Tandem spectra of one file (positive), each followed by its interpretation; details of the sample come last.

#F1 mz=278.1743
55.0544 , 1 [C4H7+]
67.0543 , 1 [C5H7+]
69.0699 , 1 [C5H9+]
81.0697 , 1 [C6H9+]
95.0854 , 1 [C7H11+]
97.1010 , 3 [C7H13+]
140.0339 , 19 [C6H6NO3+]
154.0494 , 7 [C7H8NO3+]
168.0651 , 2 [C8H10NO3+]
180.0655 , 1
182.0806 , 4 [C9H12NO3+ (loss of C7H12)]
194.0809 , 1 [C10H12NO3+ (loss of C6H12)]
208.0961 , 4 [C11H14NO3+ (loss of C5H10)]
278.1742 , 100 [precursor]
-> Ion C16H24NO3+, likely [M+H]+ of C16H23NO3; structure open. Retention 610 s.
Ranked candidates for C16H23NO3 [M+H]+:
- Cordypyridone B, C=CC1(C)CC(C)CC(C)C1c1c(O)ccn(O)c1=O, p=0.33
- CC1CC(C)C2c3c(ccn(O)c3=O)OC(C)C2(C)C1, p=0.16
- C=CCC1CC(C)CC(C)C1c1c(O)ccn(O)c1=O, p=0.12
- Hypocrellutin A, CC1CC(C)C2c3c(ccn(O)c3=O)OC(C)(C1)C2C, p=0.10
- none of these, p=0.29

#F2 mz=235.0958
57.0700 , 3 [C4H9+]
73.0283 , 3 [C3H5O2+]
147.1162 , 3 [C11H15+ (loss of C2O4)]
161.0950 , 6 [C11H13O+ (loss of C2H2O3)]
174.0667 , 5
175.0750 , 11 [C11H11O2+ (loss of C2H4O2)]
185.0588 , 5 [C12H9O2+ (loss of CH6O2)]
189.0904 , 12 [C12H13O2+ (loss of CH2O2)]
191.0697 , 65 [C11H11O3+ (loss of C2H4O)]
192.0729 , 4
195.0648 , 6 [C10H11O4+ (loss of C3H4)]
197.0801 , 3 [C10H13O4+ (loss of C3H2)]
217.0852 , 34 [C13H13O3+ (loss of H2O)]
235.0958 , 100 [precursor]
-> Ion formula C13H15O4+; adduct and structure open. Retention 597 s.

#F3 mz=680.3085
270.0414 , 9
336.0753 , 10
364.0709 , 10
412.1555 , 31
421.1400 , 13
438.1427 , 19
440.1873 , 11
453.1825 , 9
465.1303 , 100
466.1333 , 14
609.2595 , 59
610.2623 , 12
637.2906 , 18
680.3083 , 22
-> Unknown. Retention 600 s.

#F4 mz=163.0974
54.0340 , 42 [C3H4N+]
81.0445 , 56 [C4H5N2+ (loss of C4H6N2)]
82.0523 , 61
105.0698 , 18
117.0694 , 15
122.0710 , 87 [C6H8N3+ (loss of C2H3N)]
123.0551 , 16
123.0790 , 52 [C6H9N3+•]
135.0800 , 12
135.1038 , 13
136.0865 , 24 [C7H10N3+ (loss of HCN)]
140.0815 , 21
145.0643 , 33
163.0975 , 100 [precursor]
-> Ion formula C8H11N4+; adduct and structure open. Retention 592 s.

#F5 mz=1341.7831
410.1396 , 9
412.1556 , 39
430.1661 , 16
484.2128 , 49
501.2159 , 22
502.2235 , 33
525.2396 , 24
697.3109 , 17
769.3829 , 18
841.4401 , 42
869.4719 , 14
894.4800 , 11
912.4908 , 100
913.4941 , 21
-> Unknown. Retention 598 s.

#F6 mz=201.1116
79.0541 , 20 [C6H7+]
93.0697 , 25 [C7H9+]
109.1009 , 19 [C8H13+ (loss of C2H4O4)]
119.0853 , 21 [C9H11+ (loss of CH6O4)]
121.1010 , 17
137.0958 , 25 [C9H13O+ (loss of CH2O2 + H2O)]
147.0800 , 24 [C10H11O+ (loss of 3 H2O)]
154.0939 , 17
157.0492 , 19 [C7H9O4+ (loss of C3H8)]
158.0526 , 44
161.0820 , 23
165.0907 , 100 [C10H13O2+ (loss of 2 H2O)]
183.1018 , 48 [C10H15O3+ (loss of H2O)]
201.1127 , 32 [precursor]
-> Ion C10H17O4+, likely [M+H]+ of C10H16O4; structure open. Retention 599 s.

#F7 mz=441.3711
81.0697 , 25 [C6H9+]
93.0697 , 20 [C7H9+]
95.0853 , 35 [C7H11+]
107.0853 , 28 [C8H11+]
109.1009 , 100 [C8H13+]
121.1009 , 26
133.1008 , 17 [C10H13+]
135.1165 , 37 [C10H15+]
137.0958 , 32 [C9H13O+]
147.1164 , 23 [C11H15+]
149.1321 , 26 [C11H17+]
193.1583 , 27 [C13H21O+]
423.3607 , 19 [C30H47O+ (loss of H2O)]
441.3707 , 18 [precursor]
-> Ion C30H49O2+, likely [M+H]+ of C30H48O2; structure open. Class: Prenol lipids. Retention 595 s.

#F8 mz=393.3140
57.0700 , 3
69.0698 , 17 [C5H9+]
81.0697 , 3
83.0853 , 5 [C6H11+]
95.0853 , 3
109.1009 , 3
145.1008 , 3
171.0799 , 4
173.0956 , 100 [C12H13O+]
174.0990 , 8
182.1172 , 5
213.1268 , 4
251.1787 , 3
393.3138 , 38 [precursor]
-> Ion C28H41O+, likely [M+H]+ of C28H40O; structure open. Class: Steroids and steroid derivatives. Retention 591 s.
Ranked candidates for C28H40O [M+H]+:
- ergosta-4,6,8,22-tetraen-3-one, CC(C)C(C)C=CC(C)C1CCC2C3=C(CCC21C)C1(C)CCC(=O)C=C1C=C3, p=0.30
- Cc1c2c(cc3c1CCC1(C)C3CCC1C(C)C=CC(C)C(C)C)CCC(=O)C2 (in silico), p=0.03
- none of these, p=0.67

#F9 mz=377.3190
57.0701 , 23 [C4H9+]
69.0698 , 100 [C5H9+]
81.0697 , 16 [C6H9+]
83.0853 , 28 [C6H11+]
95.0853 , 6 [C7H11+]
109.1009 , 7 [C8H13+]
125.1322 , 14 [C9H17+]
157.1008 , 8 [C12H13+]
183.1165 , 10 [C14H15+]
251.1789 , 19 [C19H23+]
252.1862 , 13 [C19H24+•]
253.1943 , 12 [C19H25+]
293.2255 , 10 [C22H29+ (loss of C6H12)]
377.3190 , 46 [precursor]
-> Ion formula C28H41+; adduct and structure open. Class: Steroids and steroid derivatives. Retention 599 s.

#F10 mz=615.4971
67.0542 , 18 [C5H7+]
69.0698 , 16 [C5H9+]
81.0697 , 28 [C6H9+]
83.0853 , 14 [C6H11+]
93.0697 , 17 [C7H9+]
95.0853 , 28 [C7H11+]
105.0697 , 11 [C8H9+]
107.0853 , 15 [C8H11+]
109.1009 , 19 [C8H13+]
119.0853 , 11 [C9H11+]
121.1009 , 16
133.1010 , 14 [C10H13+]
135.1165 , 11 [C10H15+]
615.4962 , 100 [precursor]
-> Ion formula C39H67O5+; adduct and structure open. Class: Glycerolipids. Retention 593 s.

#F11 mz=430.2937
161.1319 , 10 [C12H17+]
163.1476 , 6 [C12H19+]
167.0698 , 7
170.1170 , 30 [C9H16NO2+ from *c1c(O)c(C(C)CC)n(C)c1O]
182.1170 , 26 [C10H16NO2+]
196.0961 , 7 [C10H14NO3+ from *C(=O)c1c(O)c(C(C)CC)n(C)c1O]
214.1067 , 100 [C10H16NO4+]
316.2259 , 6 [C20H30NO2+]
340.2256 , 10 [C22H30NO2+ (loss of C4H10O2)]
358.2363 , 11 [C22H32NO3+ from *C1C=CC2CC(C)CC(C)C2C1C(=O)c1c(O)c(C(C)CC)n(C)c1O]
394.2724 , 17 [C26H36NO2+ (loss of 2 H2O)]
412.2830 , 81 [C26H38NO3+ (loss of H2O)]
413.2863 , 14
430.2932 , 11 [precursor]
-> C26H39NO4, [M+H]+, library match (level 2). SMILES CCC(C)c1c(O)c(C(=O)C2C3C(C)CC(C)CC3C=CC2C2(C)OC2C)c(O)n1C Regioisomers cannot be ruled out by MS2. Retention 609 s.

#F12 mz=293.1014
59.0493 , 6
101.0593 , 4
201.0905 , 6
211.0754 , 3
213.0900 , 5 [C14H13O2+ (loss of CH4O4)]
229.0852 , 22 [C14H13O3+ (loss of CH2O2 + H2O)]
231.1010 , 5 [C14H15O3+ (loss of CH2O3)]
239.0697 , 4 [C15H11O3+ (loss of 3 H2O)]
247.0963 , 3 [C14H15O4+ (loss of CH2O2)]
257.0800 , 100 [C15H13O4+ (loss of 2 H2O)]
258.0834 , 9
275.0906 , 42 [C15H15O5+ (loss of H2O)]
276.0938 , 4
293.1023 , 5 [precursor]
-> [M+H]+, C15H16O6, C12(C)CC(O)C(O)C=C1c1cc(OC)cc(O)c1C(=O)O2, Altenuene [level 2] Isomers are not excluded. Retention 612 s.

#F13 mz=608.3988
58.0653 , 24 [C3H8N+]
100.1117 , 18 [C6H14N+]
114.0547 , 35 [C5H8NO2+]
157.0967 , 38 [C7H13N2O2+]
175.1073 , 16 [C7H15N2O3+]
194.1171 , 100 [C11H16NO2+]
271.1650 , 16 [C13H23N2O4+]
340.2225 , 12 [C17H30N3O4+]
368.2545 , 16
412.1546 , 15
453.3060 , 72 [C23H41N4O5+]
465.1302 , 29
481.3003 , 40 [C24H41N4O6+]
608.3988 , 20 [precursor]
-> Ion C31H54N5O7+, likely [M+H]+ of C31H53N5O7; structure open. Class: Peptidomimetics. Retention 601 s.
Ranked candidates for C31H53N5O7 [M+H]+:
- CCC(C)C1NC(=O)C2CCCN2C(=O)C(C(C)CC)OC(=O)CCNC(=O)C(C)N(C)C(=O)C(C(C)CC)N(C)C1=O, p=0.07
- CCC(C)C1N=C(O)C2CCCN2C(=O)C(CC(C)C)OC(=O)CCN=C(O)C(C)N(C)C(=O)C(C(C)CC)N(C)C1=O, p=0.06
- none of these, p=0.87

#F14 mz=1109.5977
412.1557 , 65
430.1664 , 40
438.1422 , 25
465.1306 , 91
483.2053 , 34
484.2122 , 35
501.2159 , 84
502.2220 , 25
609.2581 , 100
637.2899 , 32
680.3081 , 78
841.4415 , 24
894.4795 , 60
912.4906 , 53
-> Not annotated. Retention 610 s.

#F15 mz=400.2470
95.0853 , 19 [C7H11+]
105.0699 , 23 [C8H9+]
107.0852 , 26 [C8H11+]
109.1011 , 20 [C8H13+]
119.0854 , 22 [C9H11+]
145.1010 , 43 [C11H13+]
156.1015 , 50 [C8H14NO2+]
168.1015 , 24 [C9H14NO2+]
187.1477 , 22 [C14H19+]
196.0962 , 41 [C10H14NO3+]
200.0913 , 76 [C9H14NO4+]
201.1633 , 100 [C15H21+]
382.2765 , 51
400.2439 , 19 [precursor]
-> Ion C24H34NO4+, likely [M+H]+ of C24H33NO4; structure open. Retention 593 s.
Ranked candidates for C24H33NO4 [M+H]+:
- CC=CC=CC1C=CC2CC(C)CCC2C1(C)C(=O)C1C(=O)NC(C(C)O)C1=O, p=0.17
- CC=CC=CC1C=CC2CC(C)CCC2C1(C)C(=O)C1=C(O)C(CO)N(C)C1=O (in silico), p=0.07
- none of these, p=0.76

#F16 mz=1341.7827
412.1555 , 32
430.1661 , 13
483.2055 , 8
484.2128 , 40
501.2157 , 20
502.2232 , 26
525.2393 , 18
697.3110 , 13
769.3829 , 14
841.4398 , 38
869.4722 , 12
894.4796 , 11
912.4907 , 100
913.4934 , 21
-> Unassigned. Retention 609 s.

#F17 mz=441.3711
69.0698 , 47 [C5H9+]
81.0696 , 35 [C6H9+]
83.0851 , 21 [C6H11+]
85.0647 , 24 [C5H9O+]
95.0853 , 43 [C7H11+]
107.0851 , 33 [C8H11+]
109.1009 , 100 [C8H13+]
121.1008 , 31
133.1007 , 23 [C10H13+]
135.1163 , 43 [C10H15+]
137.0957 , 28 [C9H13O+]
147.1162 , 29 [C11H15+]
149.1321 , 29 [C11H17+]
193.1586 , 24 [C13H21O+]
-> Ion formula C30H49O2+; adduct and structure open. Class: Prenol lipids. Retention 606 s.

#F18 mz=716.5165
57.0701 , 25 [C4H9+]
67.0542 , 30 [C5H7+]
69.0698 , 15 [C5H9+]
71.0854 , 27 [C5H11+]
81.0697 , 44 [C6H9+]
83.0853 , 18 [C6H11+]
85.1010 , 19 [C6H13+]
93.0696 , 11 [C7H9+]
95.0853 , 45 [C7H11+]
109.1009 , 26 [C8H13+]
123.1166 , 16 [C9H15+]
306.2785 , 28 [C20H36NO+]
575.5016 , 100 [C37H67O4+]
576.5048 , 25
-> Ion C39H75NO8P+, likely [M+H]+ of C39H74NO8P; structure open. Class: Glycerophospholipids. Retention 597 s.

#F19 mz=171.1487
55.0544 , 3 [C4H7+]
72.0442 , 40 [C3H6NO+ (loss of C6H13N)]
72.0808 , 2
83.0853 , 11 [C6H11+ (loss of C3H8N2O)]
89.0707 , 71 [C3H9N2O+ (loss of C6H10)]
100.1118 , 12 [C6H14N+ (loss of C3H5NO)]
171.1486 , 100 [precursor]
-> Ion C9H19N2O+, likely [M+H]+ of C9H18N2O; structure open. Retention 606 s.
Ranked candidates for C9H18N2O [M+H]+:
- 3-Cyclohexyl-1,1-dimethylurea, CN(C)C(=O)NC1CCCCC1, p=0.28
- none of these, p=0.72

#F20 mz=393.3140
57.0700 , 4 [C4H9+]
69.0698 , 25 [C5H9+]
83.0853 , 6 [C6H11+]
95.0853 , 2 [C7H11+]
109.1009 , 4 [C8H13+]
173.0956 , 2 [C12H13O+]
182.1175 , 2
199.1112 , 3 [C14H15O+]
211.1476 , 2 [C16H19+]
253.1579 , 5 [C18H21O+]
267.1736 , 6 [C19H23O+]
268.1815 , 56 [C19H24O+•]
269.1864 , 10
393.3139 , 100 [precursor]
-> Ion formula C28H41O+; adduct and structure open. Retention 602 s.

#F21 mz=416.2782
58.0653 , 17
119.0853 , 10 [C9H11+]
156.1016 , 27 [C8H14NO2+]
161.1320 , 10 [C12H17+]
168.1015 , 23 [C9H14NO2+]
182.1172 , 11 [C10H16NO2+]
200.0913 , 83 [C9H14NO4+]
214.1069 , 20 [C10H16NO4+]
326.2106 , 12 [C21H28NO2+ (loss of C4H10O2)]
344.2209 , 14 [C21H30NO3+ (loss of C4H8O)]
380.2575 , 19 [C25H34NO2+ (loss of 2 H2O)]
398.2677 , 100 [C25H36NO3+ (loss of H2O)]
399.2711 , 17
416.2792 , 12 [precursor]
-> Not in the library, but it fragments like a known compound (CCC(C)c1c(O)c(C(=O)C2C3C(C)CC(C)CC3C=CC2C2(C)OC2C)c(O)n1C) offset by -14.0157 = -CH2. (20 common, 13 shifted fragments) That gives C25H37NO4 ([M+H]+). Most simply one CH2 fewer (demethylated form or lower homolog), position undetermined. The formula is firmer than the structure. Retention 593 s.

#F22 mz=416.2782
58.0653 , 17
156.1015 , 27 [C8H14NO2+]
161.1321 , 14 [C12H17+]
163.1476 , 9 [C12H19+]
168.1014 , 25 [C9H14NO2+]
182.1170 , 12 [C10H16NO2+]
200.0912 , 90 [C9H14NO4+]
214.1068 , 24 [C10H16NO4+]
326.2104 , 12 [C21H28NO2+ (loss of C4H10O2)]
344.2210 , 14 [C21H30NO3+ (loss of C4H8O)]
380.2571 , 21 [C25H34NO2+ (loss of 2 H2O)]
398.2675 , 100 [C25H36NO3+ (loss of H2O)]
399.2708 , 17
416.2789 , 10 [precursor]
-> Level 3: related to the [M+H]+ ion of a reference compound, CCC(C)c1c(O)c(C(=O)C2C3C(C)CC(C)CC3C=CC2C2(C)OC2C)c(O)n1C, with -CH2 (-14.0157 Da). (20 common, 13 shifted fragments) Ion C25H38NO4+, neutral C25H37NO4. Reads as one CH2 fewer (demethylated form or lower homolog). Treat the relationship as a lead only. Retention 604 s.

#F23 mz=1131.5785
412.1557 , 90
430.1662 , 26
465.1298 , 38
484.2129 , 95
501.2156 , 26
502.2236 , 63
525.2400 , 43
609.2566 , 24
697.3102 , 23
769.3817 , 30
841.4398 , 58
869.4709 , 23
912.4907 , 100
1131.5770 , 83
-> Unknown. Retention 601 s.

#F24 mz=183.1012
93.0697 , 3
95.0489 , 5 [C6H7O+ (loss of C4H8O2)]
111.0438 , 7 [C6H7O2+ (loss of C4H8O)]
118.9671 , 13
123.0437 , 17 [C7H7O2+ (loss of C3H8O)]
123.0801 , 4
125.0595 , 5 [C7H9O2+ (loss of C3H6O)]
137.0960 , 3
139.0751 , 6 [C8H11O2+ (loss of C2H4O)]
141.0543 , 91 [C7H9O3+ (loss of C3H6)]
141.9830 , 13
142.0585 , 4
165.0906 , 17 [C10H13O2+ (loss of H2O)]
183.1013 , 100 [precursor]
-> Ion formula C10H15O3+; adduct and structure open. Retention 595 s.

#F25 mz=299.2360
55.0544 , 17 [C4H7+]
81.0696 , 9 [C6H9+]
83.0853 , 100 [C6H11+]
95.0853 , 15 [C7H11+]
119.0852 , 19 [C9H11+]
121.1008 , 14
131.0852 , 21 [C10H11+]
133.1008 , 10 [C10H13+]
159.1165 , 12 [C12H15+]
173.1320 , 33 [C13H17+]
187.1477 , 10 [C14H19+]
201.1633 , 11 [C15H21+ (loss of C6H10O)]
217.1581 , 78 [C15H21O+ (loss of C6H10)]
299.2359 , 84 [precursor]
-> Ion formula C21H31O+; adduct and structure open. Retention 591 s.

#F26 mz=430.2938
161.1321 , 10 [C12H17+]
170.1171 , 30 [C9H16NO2+ from *c1c(O)c(C(C)CC)n(C)c1O]
182.1171 , 25 [C10H16NO2+]
196.0963 , 7 [C10H14NO3+ from *C(=O)c1c(O)c(C(C)CC)n(C)c1O]
196.1329 , 6 [C11H18NO2+]
214.1068 , 100 [C10H16NO4+]
215.1102 , 6
316.2260 , 7 [C20H30NO2+]
340.2259 , 10 [C22H30NO2+ (loss of C4H10O2)]
358.2366 , 13 [C22H32NO3+ from *C1C=CC2CC(C)CC(C)C2C1C(=O)c1c(O)c(C(C)CC)n(C)c1O]
394.2728 , 18 [C26H36NO2+ (loss of 2 H2O)]
412.2833 , 81 [C26H38NO3+ (loss of H2O)]
413.2866 , 17
430.2937 , 13 [precursor]
-> C26H39NO4, [M+H]+, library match (level 2). SMILES CCC(C)c1c(O)c(C(=O)C2C3C(C)CC(C)CC3C=CC2C2(C)OC2C)c(O)n1C. Retention 598 s.

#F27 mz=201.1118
79.0540 , 19 [C6H7+]
93.0697 , 26 [C7H9+]
109.1009 , 19 [C8H13+ (loss of C2H4O4)]
119.0852 , 25 [C9H11+ (loss of CH6O4)]
137.0958 , 26 [C9H13O+ (loss of CH2O2 + H2O)]
147.0800 , 24 [C10H11O+ (loss of 3 H2O)]
154.0939 , 19
157.0491 , 21 [C7H9O4+ (loss of C3H8)]
158.0525 , 46
161.0818 , 32
165.0906 , 100 [C10H13O2+ (loss of 2 H2O)]
182.0892 , 17
183.1015 , 58 [C10H15O3+ (loss of H2O)]
201.1133 , 35 [precursor]
-> Ion C10H17O4+, likely [M+H]+ of C10H16O4; structure open. Retention 611 s.

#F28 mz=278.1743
55.0544 , 1 [C4H7+]
67.0543 , 1 [C5H7+]
69.0698 , 1 [C5H9+]
81.0697 , 1 [C6H9+]
95.0851 , 1 [C7H11+]
97.1010 , 3 [C7H13+]
140.0339 , 19 [C6H6NO3+]
154.0494 , 7 [C7H8NO3+]
168.0652 , 2 [C8H10NO3+]
182.0808 , 4 [C9H12NO3+ (loss of C7H12)]
194.0809 , 1 [C10H12NO3+ (loss of C6H12)]
208.0963 , 5 [C11H14NO3+ (loss of C5H10)]
222.1122 , 1 [C12H16NO3+ (loss of C4H8)]
278.1743 , 100 [precursor]
-> Ion C16H24NO3+, likely [M+H]+ of C16H23NO3; structure open. Retention 599 s.
Ranked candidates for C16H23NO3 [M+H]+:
- Cordypyridone B, C=CC1(C)CC(C)CC(C)C1c1c(O)ccn(O)c1=O, p=0.33
- CC1CC(C)C2c3c(ccn(O)c3=O)OC(C)C2(C)C1, p=0.16
- C=CCC1CC(C)CC(C)C1c1c(O)ccn(O)c1=O, p=0.12
- Hypocrellutin A, CC1CC(C)C2c3c(ccn(O)c3=O)OC(C)(C1)C2C, p=0.10
- none of these, p=0.29

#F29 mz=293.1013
59.0493 , 6
101.0596 , 5
197.0592 , 4 [C13H9O2+ (loss of C2H8O4)]
198.0669 , 4
201.0906 , 7 [C13H13O2+ (loss of C2H4O4)]
211.0750 , 4 [C14H11O2+ (loss of CH6O4)]
213.0889 , 5
229.0853 , 21 [C14H13O3+ (loss of CH2O2 + H2O)]
231.1008 , 5 [C14H15O3+ (loss of CH2O3)]
239.0700 , 5 [C15H11O3+ (loss of 3 H2O)]
257.0802 , 100 [C15H13O4+ (loss of 2 H2O)]
258.0838 , 10
275.0908 , 32 [C15H15O5+ (loss of H2O)]
293.1024 , 4 [precursor]
-> Neutral formula C15H16O6 ([M+H]+); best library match Altenuene, SMILES c1(O)cc(OC)cc2c1C(=O)OC1(C)CC(O)C(O)C=C21. Retention 599 s.

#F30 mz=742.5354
67.0542 , 41 [C5H7+]
69.0698 , 29 [C5H9+]
81.0697 , 50 [C6H9+]
83.0853 , 28 [C6H11+]
95.0853 , 49 [C7H11+]
97.1010 , 16 [C7H13+]
109.1009 , 31 [C8H13+]
121.1009 , 18
135.1166 , 14 [C10H15+]
306.2784 , 37 [C20H36NO+]
307.2820 , 16
308.2932 , 18 [C20H38NO+]
601.5172 , 100 [C39H69O4+]
602.5196 , 25
-> Fragments are those of a phosphatidylethanolamine. Mass fits PE 36:3, C41H76NO8P, as [M+H]+. Only the total of carbons and double bonds is known. Retention 596 s.

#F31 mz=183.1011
67.0541 , 4 [C5H7+]
95.0488 , 4 [C6H7O+ (loss of C4H8O2)]
111.0437 , 7 [C6H7O2+ (loss of C4H8O)]
118.9670 , 11
123.0436 , 17 [C7H7O2+ (loss of C3H8O)]
123.0800 , 3
125.0594 , 5 [C7H9O2+ (loss of C3H6O)]
137.0957 , 4 [C9H13O+ (loss of CH2O2)]
139.0750 , 5 [C8H11O2+ (loss of C2H4O)]
141.0542 , 87 [C7H9O3+ (loss of C3H6)]
141.9829 , 12
142.0577 , 4
165.0905 , 15 [C10H13O2+ (loss of H2O)]
183.1011 , 100 [precursor]
-> Ion formula C10H15O3+; adduct and structure open. Retention 605 s.

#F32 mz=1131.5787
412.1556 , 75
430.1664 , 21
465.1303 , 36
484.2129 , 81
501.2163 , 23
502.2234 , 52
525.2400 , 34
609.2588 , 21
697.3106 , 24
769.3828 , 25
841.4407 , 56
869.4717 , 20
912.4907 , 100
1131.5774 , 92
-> Unassigned. Retention 612 s.

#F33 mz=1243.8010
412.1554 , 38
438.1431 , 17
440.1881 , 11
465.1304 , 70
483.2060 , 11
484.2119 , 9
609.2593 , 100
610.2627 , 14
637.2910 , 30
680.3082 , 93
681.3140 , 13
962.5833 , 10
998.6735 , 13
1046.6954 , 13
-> Not annotated. Retention 608 s.

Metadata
Organism or sample type: Alternaria
MS platform: Q Exactive
Study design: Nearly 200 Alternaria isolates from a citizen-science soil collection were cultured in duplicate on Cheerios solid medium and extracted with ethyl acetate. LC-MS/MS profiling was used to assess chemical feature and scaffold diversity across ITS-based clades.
Extract: ethyl acetate
Method: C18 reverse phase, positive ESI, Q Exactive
Material: fungal culture extract
Time: 3 weeks
Dataset: Chemical and Genetic Fungal Diversity
